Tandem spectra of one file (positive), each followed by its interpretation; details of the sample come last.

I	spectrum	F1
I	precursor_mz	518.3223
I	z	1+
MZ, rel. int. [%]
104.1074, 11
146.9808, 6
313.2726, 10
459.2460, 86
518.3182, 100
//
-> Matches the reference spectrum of LPC 16:0: C24H50NO7P, ion [M+Na]+. tR 103 s.
Peaks: m/z 104.1074 C5H14NO+ | m/z 146.9808 C2H5NaO4P+ | m/z 313.2726 C19H37O3+ | m/z 459.2460 C21H41NaO7P+ (loss of C3H9N) | m/z 518.3182 C24H50NNaO7P+ precursor

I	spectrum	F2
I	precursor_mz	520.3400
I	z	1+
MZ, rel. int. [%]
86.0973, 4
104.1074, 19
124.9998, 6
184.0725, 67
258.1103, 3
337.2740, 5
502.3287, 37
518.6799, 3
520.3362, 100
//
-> LPC 18:2, C26H50NO7P, [M+H]+; lysophosphatidylcholine by its class-specific fragments. tR 83 s.
Peaks: m/z 86.0973 C5H12N+ | m/z 104.1074 C5H14NO+ | m/z 124.9998 C2H6O4P+ | m/z 184.0725 C5H15NO4P+ | m/z 258.1103 C8H21NO6P+ | m/z 337.2740 C21H37O3+ | m/z 502.3287 C26H49NO6P+ (loss of H2O) | m/z 520.3362 C26H51NO7P+ precursor

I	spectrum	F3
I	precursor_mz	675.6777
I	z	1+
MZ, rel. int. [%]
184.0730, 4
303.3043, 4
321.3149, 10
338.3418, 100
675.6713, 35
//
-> Ion formula C44H87N2O2+; adduct and structure open. Likely class: Fatty Acyls. tR 280 s.
Peaks: m/z 303.3043 C22H39+ | m/z 321.3149 C22H41O+ | m/z 338.3418 C22H44NO+ | m/z 675.6713 C44H87N2O2+ precursor

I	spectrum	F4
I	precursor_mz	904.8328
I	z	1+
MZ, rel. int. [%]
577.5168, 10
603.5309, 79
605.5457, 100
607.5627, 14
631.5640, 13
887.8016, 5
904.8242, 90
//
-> Level 3: TG 54:2 | C57H106O6 | [M+NH4]+. tR 651 s.
Peaks: m/z 577.5168 C37H69O4+ | m/z 603.5309 C39H71O4+ | m/z 607.5627 C39H75O4+ | m/z 631.5640 C41H75O4+ | m/z 887.8016 C57H107O6+ (loss of NH3) | m/z 904.8242 C57H110NO6+ precursor

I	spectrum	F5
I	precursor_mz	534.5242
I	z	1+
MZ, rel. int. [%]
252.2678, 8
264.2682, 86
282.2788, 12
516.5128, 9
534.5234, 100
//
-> Ion formula C35H68NO2+; adduct and structure open. tR 427 s.
Peaks: m/z 252.2678 C17H34N+ | m/z 264.2682 C18H34N+ | m/z 282.2788 C18H36NO+ | m/z 516.5128 C35H66NO+ (loss of H2O) | m/z 534.5234 C35H68NO2+ precursor

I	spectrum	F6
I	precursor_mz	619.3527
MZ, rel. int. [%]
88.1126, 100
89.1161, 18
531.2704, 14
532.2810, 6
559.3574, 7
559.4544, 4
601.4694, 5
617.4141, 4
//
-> Not annotated. tR 129 s.

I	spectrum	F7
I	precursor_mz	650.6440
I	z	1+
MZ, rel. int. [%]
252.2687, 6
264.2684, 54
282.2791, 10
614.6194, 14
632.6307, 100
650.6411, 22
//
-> Cer 18:1;O2/24:0, C42H83NO3, [M+H]+; ceramide by its class-specific fragments. tR 531 s.
Peaks: m/z 252.2687 C17H34N+ | m/z 264.2684 C18H34N+ | m/z 282.2791 C18H36NO+ | m/z 614.6194 C42H80NO+ (loss of 2 H2O) | m/z 632.6307 C42H82NO2+ (loss of H2O) | m/z 650.6411 C42H84NO3+ precursor

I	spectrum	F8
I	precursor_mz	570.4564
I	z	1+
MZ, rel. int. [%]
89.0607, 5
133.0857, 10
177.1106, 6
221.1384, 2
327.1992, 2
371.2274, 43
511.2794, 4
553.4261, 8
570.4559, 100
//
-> C29H64NO9+; most likely C29H60O9 as [M+NH4]+. No structure assigned. Likely class: Organooxygen compounds. tR 124 s.
Candidates for C29H60O9 [M+NH4]+, with the chance of each: CCCCCCCCCCCC(C)OCCOCCOCCOCCOCCOCCOCCOCCO: 0.23 | CCCCCCCCCCCCCOCCOCCOCCOCCOCCOCCOCCOCCO: 0.06 | CCCCCCC(CCCCCC)OCCOCCOCCOCCOCCOCCOCCOCCO (in silico): 0.03 | not listed: 0.68
Peaks: m/z 133.0857 C6H13O3+ | m/z 221.1384 C10H21O5+ | m/z 327.1992 C14H31O8+ | m/z 371.2274 C16H35O9+ | m/z 570.4559 C29H64NO9+ precursor

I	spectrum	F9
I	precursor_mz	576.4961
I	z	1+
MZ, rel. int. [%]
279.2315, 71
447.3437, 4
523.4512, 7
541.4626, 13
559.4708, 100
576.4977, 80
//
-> C36H66NO4+; most likely C36H62O4 as [M+NH4]+. No structure assigned. Likely class: Fatty Acyls. tR 240 s.
Peaks: m/z 279.2315 C18H31O2+ | m/z 523.4512 C36H59O2+ (loss of 2 H2O + NH3) | m/z 541.4626 C36H61O3+ (loss of H2O + NH3) | m/z 559.4708 C36H63O4+ (loss of NH3) | m/z 576.4977 C36H66NO4+ precursor

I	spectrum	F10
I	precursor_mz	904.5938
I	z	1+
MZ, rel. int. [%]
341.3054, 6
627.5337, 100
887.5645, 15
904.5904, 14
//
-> C47H87NO13P+; most likely C47H83O13P as [M+NH4]+. No structure assigned. Likely class: Glycerophospholipids. tR 344 s.
Peaks: m/z 341.3054 C21H41O3+ | m/z 627.5337 C41H71O4+ | m/z 887.5645 C47H84O13P+ (loss of NH3) | m/z 904.5904 C47H87NO13P+ precursor

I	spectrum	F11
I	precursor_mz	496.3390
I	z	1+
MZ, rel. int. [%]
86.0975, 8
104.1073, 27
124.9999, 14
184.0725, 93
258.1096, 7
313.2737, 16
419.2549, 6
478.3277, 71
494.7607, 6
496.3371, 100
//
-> Fragments are those of a lysophosphatidylcholine. Mass fits LPC 16:0, C24H50NO7P, as [M+H]+. tR 98 s.
Peaks: m/z 104.1073 C5H14NO+ | m/z 124.9999 C2H6O4P+ | m/z 184.0725 C5H15NO4P+ | m/z 258.1096 C8H21NO6P+ | m/z 313.2737 C19H37O3+ | m/z 419.2549 C21H40O6P+ (loss of C3H11NO) | m/z 478.3277 C24H49NO6P+ (loss of H2O) | m/z 496.3371 C24H51NO7P+ precursor

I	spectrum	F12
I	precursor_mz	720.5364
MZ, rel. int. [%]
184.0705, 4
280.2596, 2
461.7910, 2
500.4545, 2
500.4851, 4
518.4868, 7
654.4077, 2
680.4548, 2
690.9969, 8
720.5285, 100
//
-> Not annotated. tR 326 s.

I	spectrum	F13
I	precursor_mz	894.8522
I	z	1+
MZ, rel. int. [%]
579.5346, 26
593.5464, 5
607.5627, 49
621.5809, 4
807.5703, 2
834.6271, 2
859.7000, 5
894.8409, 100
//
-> Level 3: TG 53:0 | C56H108O6 | [M+NH4]+. Only the total of carbons and double bonds is known. tR 681 s.
Peaks: m/z 579.5346 C37H71O4+ | m/z 593.5464 C38H73O4+ | m/z 607.5627 C39H75O4+ | m/z 621.5809 C40H77O4+ | m/z 894.8409 C56H112NO6+ precursor

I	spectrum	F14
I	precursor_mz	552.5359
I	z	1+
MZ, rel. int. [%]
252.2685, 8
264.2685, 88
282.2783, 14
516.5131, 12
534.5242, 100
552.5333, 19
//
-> Head-group and chain ions give ceramide: Cer 18:1;O2/17:0, C35H69NO3, [M+H]+. Double-bond positions are not determined. tR 434 s.
Peaks: m/z 252.2685 C17H34N+ | m/z 264.2685 C18H34N+ | m/z 282.2783 C18H36NO+ | m/z 516.5131 C35H66NO+ (loss of 2 H2O) | m/z 534.5242 C35H68NO2+ (loss of H2O) | m/z 552.5333 C35H70NO3+ precursor

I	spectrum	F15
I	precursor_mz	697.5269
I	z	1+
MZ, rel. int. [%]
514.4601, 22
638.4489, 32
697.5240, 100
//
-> [M+Na]+ of SM 32:1;O2, C37H75N2O6P. tR 323 s.
Peaks: m/z 638.4489 C34H66NNaO6P+ (loss of C3H9N) | m/z 697.5240 C37H75N2NaO6P+ precursor

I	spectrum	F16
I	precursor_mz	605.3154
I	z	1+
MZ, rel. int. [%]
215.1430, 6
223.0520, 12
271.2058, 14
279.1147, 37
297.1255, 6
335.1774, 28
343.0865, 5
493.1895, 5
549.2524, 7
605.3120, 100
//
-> Level 3: C33H50O6P2 | [M+H]+ | Bis (2,4-di-tert-butylphenyl) pentaerythritol diphosphite or isomer | CC(C)(C)c1ccc(OP2OCC3(CO2)COP(Oc2ccc(C(C)(C)C)cc2C(C)(C)C)OC3)c(C(C)(C)C)c1. tR 437 s.
Peaks: m/z 215.1430 C15H19O+ | m/z 223.0520 C11H12O3P+ | m/z 271.2058 C19H27O+ | m/z 279.1147 C15H20O3P+ | m/z 335.1774 C19H28O3P+ | m/z 605.3120 C33H51O6P2+ precursor

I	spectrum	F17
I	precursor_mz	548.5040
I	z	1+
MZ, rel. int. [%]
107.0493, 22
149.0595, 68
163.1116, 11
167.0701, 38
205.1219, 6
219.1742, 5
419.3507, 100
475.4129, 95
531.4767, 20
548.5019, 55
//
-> Ion formula C35H66NO3+; adduct and structure open. tR 487 s.
Peaks: m/z 107.0493 C7H7O+ | m/z 149.0595 C9H9O2+ | m/z 163.1116 C11H15O+ | m/z 167.0701 C9H11O3+ | m/z 205.1219 C13H17O2+ | m/z 219.1742 C15H23O+ | m/z 419.3507 C27H47O3+ | m/z 475.4129 C31H55O3+ (loss of C4H11N) | m/z 531.4767 C35H63O3+ (loss of NH3) | m/z 548.5019 C35H66NO3+ precursor

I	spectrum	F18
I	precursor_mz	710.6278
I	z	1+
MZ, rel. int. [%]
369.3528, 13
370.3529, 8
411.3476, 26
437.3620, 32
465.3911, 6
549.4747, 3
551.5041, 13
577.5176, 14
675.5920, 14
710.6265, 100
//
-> Level 3: TG 40:1 | C43H80O6 | [M+NH4]+. tR 564 s.
Peaks: m/z 369.3528 C27H45+ | m/z 411.3476 C25H47O4+ | m/z 437.3620 C27H49O4+ | m/z 465.3911 C29H53O4+ | m/z 549.4747 C34H63NO4+• | m/z 551.5041 C35H67O4+ | m/z 577.5176 C37H69O4+ | m/z 675.5920 C43H79O5+ (loss of H2O + NH3) | m/z 710.6265 C43H84NO6+ precursor

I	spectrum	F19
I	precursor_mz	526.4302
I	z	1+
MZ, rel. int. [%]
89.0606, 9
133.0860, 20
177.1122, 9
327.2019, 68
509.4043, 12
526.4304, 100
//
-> C27H60NO8+; most likely C27H56O8 as [M+NH4]+. No structure assigned. tR 119 s.
Peaks: m/z 327.2019 C14H31O8+ | m/z 509.4043 C27H57O8+ (loss of NH3) | m/z 526.4304 C27H60NO8+ precursor

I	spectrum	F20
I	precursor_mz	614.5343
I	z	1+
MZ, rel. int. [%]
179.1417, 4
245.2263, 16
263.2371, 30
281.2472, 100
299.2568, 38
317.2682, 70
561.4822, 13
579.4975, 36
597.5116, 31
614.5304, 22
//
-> C36H72NO6+; most likely C36H68O6 as [M+NH4]+. No structure assigned. tR 167 s.
Peaks: m/z 245.2263 C18H29+ | m/z 263.2371 C18H31O+ | m/z 281.2472 C18H33O2+ | m/z 299.2568 C18H35O3+ | m/z 317.2682 C18H37O4+ | m/z 579.4975 C36H67O5+ (loss of H2O + NH3) | m/z 597.5116 C36H69O6+ (loss of NH3) | m/z 614.5304 C36H72NO6+ precursor

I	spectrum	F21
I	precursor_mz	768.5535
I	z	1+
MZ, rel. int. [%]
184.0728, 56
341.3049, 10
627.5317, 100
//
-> Ion formula C43H79NO8P+; adduct and structure open. tR 435 s.
Peaks: m/z 184.0728 C5H15NO4P+ | m/z 341.3049 C21H41O3+ | m/z 627.5317 C41H71O4+

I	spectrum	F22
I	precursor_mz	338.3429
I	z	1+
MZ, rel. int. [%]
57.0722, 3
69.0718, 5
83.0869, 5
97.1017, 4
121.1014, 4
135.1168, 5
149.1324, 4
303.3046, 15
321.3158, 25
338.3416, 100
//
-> Ion formula C22H44NO+; adduct and structure open. tR 276 s.
Peaks: m/z 97.1017 C7H13+ | m/z 121.1014 C9H13+ | m/z 135.1168 C10H15+ | m/z 149.1324 C11H17+ | m/z 303.3046 C22H39+ (loss of H2O + NH3) | m/z 321.3158 C22H41O+ (loss of NH3) | m/z 338.3416 C22H44NO+ precursor

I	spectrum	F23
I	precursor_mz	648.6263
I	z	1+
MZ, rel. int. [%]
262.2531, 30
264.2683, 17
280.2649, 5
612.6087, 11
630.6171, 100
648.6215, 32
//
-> Ion formula C42H82NO3+; adduct and structure open. tR 516 s.
Peaks: m/z 262.2531 C18H32N+ | m/z 264.2683 C18H34N+ | m/z 280.2649 C18H34NO+ | m/z 612.6087 C42H78NO+ (loss of 2 H2O) | m/z 630.6171 C42H80NO2+ (loss of H2O) | m/z 648.6215 C42H82NO3+ precursor

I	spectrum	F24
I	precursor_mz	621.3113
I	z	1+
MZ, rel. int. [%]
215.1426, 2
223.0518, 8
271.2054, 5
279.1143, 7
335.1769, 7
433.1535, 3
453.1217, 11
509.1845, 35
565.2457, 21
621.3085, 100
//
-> C33H51O7P2+; most likely C33H50O7P2 as [M+H]+. No structure assigned. tR 279 s.
Candidates for C33H50O7P2 [M+H]+, with the chance of each: CC(C)(C)c1ccc(OP2OCC3(CO2)COP(=O)(Oc2ccc(C(C)(C)C)cc2C(C)(C)C)OC3)c(C(C)(C)C)c1: 0.30 | CC(C)(C)c1ccc(OP2(=O)OCC3(CO2)COP(=O)(c2ccc(C(C)(C)C)cc2C(C)(C)C)OC3)c(C(C)(C)C)c1 (in silico): 0.04 | not listed: 0.66
Peaks: m/z 215.1426 C15H19O+ | m/z 223.0518 C11H12O3P+ | m/z 271.2054 C19H27O+ | m/z 279.1143 C15H20O3P+ | m/z 335.1769 C19H28O3P+ | m/z 433.1535 C19H31O7P2+ | m/z 453.1217 C21H27O7P2+ | m/z 509.1845 C25H35O7P2+ | m/z 565.2457 C29H43O7P2+ (loss of C4H8) | m/z 621.3085 C33H51O7P2+ precursor

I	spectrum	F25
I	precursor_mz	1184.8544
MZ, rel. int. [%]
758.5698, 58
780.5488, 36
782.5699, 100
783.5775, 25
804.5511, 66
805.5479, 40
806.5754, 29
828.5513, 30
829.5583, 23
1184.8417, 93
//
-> Unassigned. tR 382 s.

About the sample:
Method: positive mode
Run type: pooled QC
Dataset: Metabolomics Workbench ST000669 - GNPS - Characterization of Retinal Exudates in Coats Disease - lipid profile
Tags: Metabolomics Workbench, ST000669, MS analysis
